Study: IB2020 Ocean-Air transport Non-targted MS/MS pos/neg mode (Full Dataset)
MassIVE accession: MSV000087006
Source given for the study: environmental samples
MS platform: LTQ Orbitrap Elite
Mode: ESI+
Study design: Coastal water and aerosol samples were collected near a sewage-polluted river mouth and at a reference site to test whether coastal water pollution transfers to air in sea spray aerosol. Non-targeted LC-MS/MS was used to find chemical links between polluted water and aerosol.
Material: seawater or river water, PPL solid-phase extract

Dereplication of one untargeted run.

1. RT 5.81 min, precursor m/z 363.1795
151.0746:3[C9H11O2+] 199.1115:2[C14H15O+] 213.1263:3[C15H17O+] 215.1067:3[C14H15O2+] 217.1215:3[C14H17O2+] 229.1218:3[C15H17O2+] 231.1361:3[C15H19O2+] 235.1309:6 239.1430:3[C17H19O+] 243.1000:2[C15H15O3+] 243.1366:3[C16H19O2+] 245.1156:3[C15H17O3+] 257.1153:4[C16H17O3+] 257.1526:3[C17H21O2+] 271.1293:4 271.1690:5[C18H23O2+ loss of C2H4O4] 275.1629:3[C17H23O3+ loss of C3H4O3] 281.1531:3[C19H21O2+ loss of CH6O4] 285.1481:4[C18H21O3+ loss of C2H6O3] 289.1034:3 289.1387:4 299.1271:4[C18H19O4+ loss of C2H8O2] 299.1626:9[C19H23O3+ loss of CH2O2 + H2O] 301.1754:3 303.1207:4[C17H19O5+ loss of C3H8O] 303.1565:5 317.1377:6[C18H21O5+ loss of C2H6O] 317.1731:8[C19H25O4+ loss of CH2O2] 319.1534:3[C18H23O5+ loss of C2H4O] 327.1575:7[C20H23O4+ loss of 2 H2O] 331.1164:4 331.1530:3[C19H23O5+ loss of CH4O] 345.1313:5 345.1678:17[C20H25O5+ loss of H2O] 345.2284:4 363.1768:100[precursor]
Assignment: Likely formula C20H26O6 ([M+H]+, ion C20H27O6+).

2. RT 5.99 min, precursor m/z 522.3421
110.0960:17[C7H12N+] 111.0991:1 145.0491:1 250.1792:1 350.2680:1 416.3148:5[C26H42NO3+] 417.3173:1 434.3253:24[C26H44NO4+ loss of C3H4O3] 435.3286:7 486.3200:4[C29H44NO5+ loss of 2 H2O] 487.3219:1 504.3308:26[C29H46NO6+ loss of H2O] 505.3341:8 506.3377:1 522.3410:100[precursor]
Assignment: Ion formula probably C29H48NO7+.

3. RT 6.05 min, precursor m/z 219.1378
135.0803:1 137.0956:3 145.1008:1 149.0959:1 159.0801:1 159.1164:1 161.0959:1 163.0749:11[C10H11O2+ loss of C4H8] 164.0827:13[C10H12O2+•] 173.0957:1 173.1320:1 177.0904:68[C11H13O2+ loss of C3H6] 191.1061:7[C12H15O2+ loss of C2H4] 191.1417:1 201.0903:2 201.1268:1 219.1367:100[precursor]
Assignment: The ion is C14H19O2+.

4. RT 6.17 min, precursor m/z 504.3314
110.0959:81[C7H12N+] 150.1275:2 346.2727:4[C22H36NO2+] 430.3300:22[C27H44NO3+ loss of C2H2O3] 458.3235:2 468.3077:5[C29H42NO4+ loss of 2 H2O] 476.3324:3 486.3195:74[C29H44NO5+ loss of H2O] 504.3310:100[precursor]
Assignment: Likely formula C29H45NO6 ([M+H]+, ion C29H46NO6+).

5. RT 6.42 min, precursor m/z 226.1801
67.0538:1 69.0695:1 81.0694:5[C6H9+] 83.0850:5[C6H11+] 93.0693:2[C7H9+] 95.0850:6[C7H11+] 97.0644:2[C6H9O+] 97.1006:4[C7H13+] 100.0752:1 107.0850:4[C8H11+] 109.1008:2 110.0957:1 111.0800:3[C7H11O+] 114.0909:3[C6H12NO+] 121.1008:4[C9H13+] 123.1163:1 124.1117:3[C8H14N+] 125.0957:2[C8H13O+] 128.1064:2[C7H14NO+ loss of C6H10O] 131.0853:1 135.1166:2[C10H15+ loss of C3H9NO2] 138.1276:2[C9H16N+ loss of C4H8O2] 139.1111:1 139.1474:1 142.1223:1 149.1317:1 163.1476:23[C12H19+ loss of CH5NO2] 173.1318:6[C13H17+ loss of 2 H2O + NH3] 180.1741:41[C12H22N+ loss of CH2O2] 181.1582:12[C12H21O+ loss of CH3NO] 190.1583:3[C13H20N+ loss of 2 H2O] 191.1426:2[C13H19O+ loss of H2O + NH3] 198.1847:15[C12H24NO+ loss of CO] 208.1689:8[C13H22NO+ loss of H2O] 209.1529:2[C13H21O2+ loss of NH3] 226.1795:100[precursor]
Assignment: The ion is C13H24NO2+.

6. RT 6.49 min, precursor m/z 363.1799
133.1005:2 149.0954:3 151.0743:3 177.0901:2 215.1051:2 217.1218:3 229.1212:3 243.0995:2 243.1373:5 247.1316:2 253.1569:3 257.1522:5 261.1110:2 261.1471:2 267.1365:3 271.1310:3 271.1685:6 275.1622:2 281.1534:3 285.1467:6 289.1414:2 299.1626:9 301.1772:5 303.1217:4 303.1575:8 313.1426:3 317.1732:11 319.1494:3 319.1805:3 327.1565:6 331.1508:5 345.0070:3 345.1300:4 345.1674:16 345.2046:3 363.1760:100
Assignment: Unknown.

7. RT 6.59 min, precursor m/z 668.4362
88.0387:33[C3H6NO2+] 107.0851:11[C8H11+] 111.0803:13[C7H11O+] 113.0597:7[C6H9O2+] 119.0857:8[C9H11+] 121.1011:16[C9H13+] 133.1009:8[C10H13+] 135.0800:8[C9H11O+] 135.1170:11[C10H15+] 137.0959:13[C9H13O+] 145.1015:8[C11H13+] 151.1118:7[C10H15O+] 153.0905:7[C9H13O2+] 155.1065:29[C9H15O2+] 161.0957:11[C11H13O+] 173.1329:9 175.1477:18[C13H19+] 179.1064:8[C11H15O2+] 211.1317:25[C12H19O3+] 211.1692:16[C13H23O2+] 215.1276:9[C11H19O4+] 254.2117:10 257.1375:15[C13H21O5+] 261.1487:7 279.1588:14[C16H23O4+] 280.1898:28[C16H26NO3+] 298.2003:83[C16H28NO4+] 376.2844:10[C23H38NO3+] 378.2609:8 394.2924:11[C23H40NO4+] 614.3989:11[C33H58O10+•] 624.4424:11 632.4186:16 650.2641:9 650.4250:50[C36H60NO9+ loss of H2O] 668.4370:100[precursor]
Assignment: The ion is C36H62NO10+.

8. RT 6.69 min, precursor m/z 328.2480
81.0695:1 88.0389:1 95.0850:4 98.0958:4 99.0800:1 112.1114:2[C7H14N+] 116.1064:2[C6H14NO+] 123.0800:9[C8H11O+] 135.1163:2[C10H15+] 140.1065:24[C8H14NO+] 141.0905:27 153.1270:3 158.1170:100[C8H16NO2+] 176.1276:44[C8H18NO3+] 310.2366:5[C18H32NO3+ loss of H2O] 311.2207:14 328.2473:94[precursor]
Assignment: Level 3: C18H33NO4 | [M+H]+ | CC(C)CC1NC(=O)CCCCCCCC(C)OC(=O)CC1O or isomer

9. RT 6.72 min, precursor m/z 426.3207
81.0696:1[C6H9+] 88.0389:3[C3H6NO2+] 95.0850:2[C7H11+] 107.0849:2[C8H11+] 109.1006:3[C8H13+] 121.1009:2[C9H13+] 123.1164:1[C9H15+] 128.0702:1[C6H10NO2+] 133.1007:1[C10H13+] 135.1163:1[C10H15+] 137.0956:13[C9H13O+] 147.1160:1[C11H15+] 155.1060:2[C9H15O2+] 163.1112:2[C11H15O+] 170.1171:6[C9H16NO2+] 172.1324:1[C9H18NO2+] 175.1474:1[C13H19+] 189.1635:1[C14H21+] 194.1894:1[C13H24N+] 254.2109:6[C15H28NO2+] 266.2106:3[C16H28NO2+] 292.2257:2[C18H30NO2+] 320.2203:1 330.2782:4[C22H36NO+ loss of C2H8O4] 346.3088:2[C23H40NO+ loss of CH4O4] 348.2886:11[C22H38NO2+ loss of C2H6O3] 349.2920:2 364.3194:2[C23H42NO2+ loss of CH2O3] 366.2990:16[C22H40NO3+ loss of C2H4O2] 367.3026:3 372.2884:5[C24H38NO2+ loss of 3 H2O] 390.2992:6[C24H40NO3+ loss of 2 H2O] 391.3024:1 408.3095:19[C24H42NO4+ loss of H2O] 409.3130:4 426.3202:100[precursor]
Assignment: Likely formula C24H43NO5 ([M+H]+, ion C24H44NO5+).

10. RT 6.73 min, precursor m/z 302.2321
69.0699:5[C5H9+] 70.0395:10 81.0693:13[C6H9+] 83.0851:16[C6H11+] 93.0699:6[C7H9+] 95.0850:31[C7H11+] 97.1007:18[C7H13+] 107.0857:5[C8H11+] 109.1006:31[C8H13+] 111.0806:8[C7H11O+] 119.0849:10[C9H11+] 121.1004:10[C9H13+] 123.1171:8[C9H15+] 125.0964:5[C8H13O+] 129.0914:5[C7H13O2+] 133.1011:12[C10H13+] 135.1172:7[C10H15+] 137.0965:7[C9H13O+] 147.1162:10[C11H15+] 149.1326:7[C11H17+] 151.1477:15[C11H19+] 155.1070:5[C9H15O2+] 175.1475:87[C13H19+] 177.1636:17[C13H21+] 193.1580:69[C13H21O+] 195.1737:14[C13H23O+] 197.1893:96[C13H25O+] 210.1846:78[C13H24NO+ loss of C3H8O3] 211.1684:43[C13H23O2+ loss of C3H9NO2] 212.1997:16[C13H26NO+ loss of C3H6O3] 228.1950:100[C13H26NO2+ loss of C3H6O2] 229.1796:24[C13H25O3+ loss of C3H7NO] 284.1343:6 284.1689:7 285.2049:79[C16H29O4+ loss of NH3] 290.0158:8
Assignment: The ion is C16H32NO4+.

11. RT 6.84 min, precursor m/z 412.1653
91.0539:2[C7H7+ benzyl/tropylium] 107.0488:19[C7H7O+ hydroxybenzyl] 108.0520:1 200.0818:1[C11H10N3O+] 261.1019:5[C17H13N2O+ (*c1ncc(-c2ccc(O)cc2)nc1Cc1ccccc1)] 262.1051:1 278.1283:62[C17H16N3O+ (*Nc1ncc(-c2ccc(O)cc2)nc1Cc1ccccc1)] 279.1321:10 288.1126:10[C18H14N3O+] 289.1159:2 334.1178:1[C19H16N3O3+ (*Cc1nc(-c2ccc(O)cc2)cnc1NC(=O)Cc1ccc(O)cc1)] 394.1545:3[C25H20N3O2+ loss of H2O] 395.1548:1 412.1649:100[precursor]
Assignment: Coelenteramide, C25H21N3O3, [M+H]+, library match (level 2). SMILES O=C(Cc1ccc(O)cc1)Nc1ncc(-c2ccc(O)cc2)nc1Cc1ccccc1. Class: Benzene and substituted derivatives.

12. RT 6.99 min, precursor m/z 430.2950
81.0329:7[C5H5O+] 93.0692:7[C7H9+] 95.0486:17[C6H7O+] 95.0854:6[C7H11+] 96.0802:88[C6H10N+] 107.0849:9[C8H11+] 109.0643:13[C7H9O+] 109.1007:9[C8H13+] 112.0751:67[C6H10NO+] 119.0850:6[C9H11+] 121.0644:12[C8H9O+] 121.1007:6[C9H13+] 124.0754:11[C7H10NO+] 126.0910:13[C7H12NO+] 133.1006:7[C10H13+] 135.0798:8[C9H11O+] 135.1163:7[C10H15+] 138.1278:7[C9H16N+] 142.0856:6[C7H12NO2+] 142.1585:13[C9H20N+] 145.1006:8[C11H13+] 147.1158:7[C11H15+] 159.1164:6[C12H15+] 161.1318:6[C12H17+] 163.1112:6[C11H15O+] 202.1791:11[C11H24NO2+] 234.1109:7[C13H16NO3+] 235.1151:14 236.1170:13 237.1207:11 302.2468:6[C20H32NO+] 336.2533:9 394.2741:10 412.1733:7 412.2840:9[C26H38NO3+ loss of H2O] 430.2929:100[precursor]
Assignment: Ion formula probably C26H40NO4+.
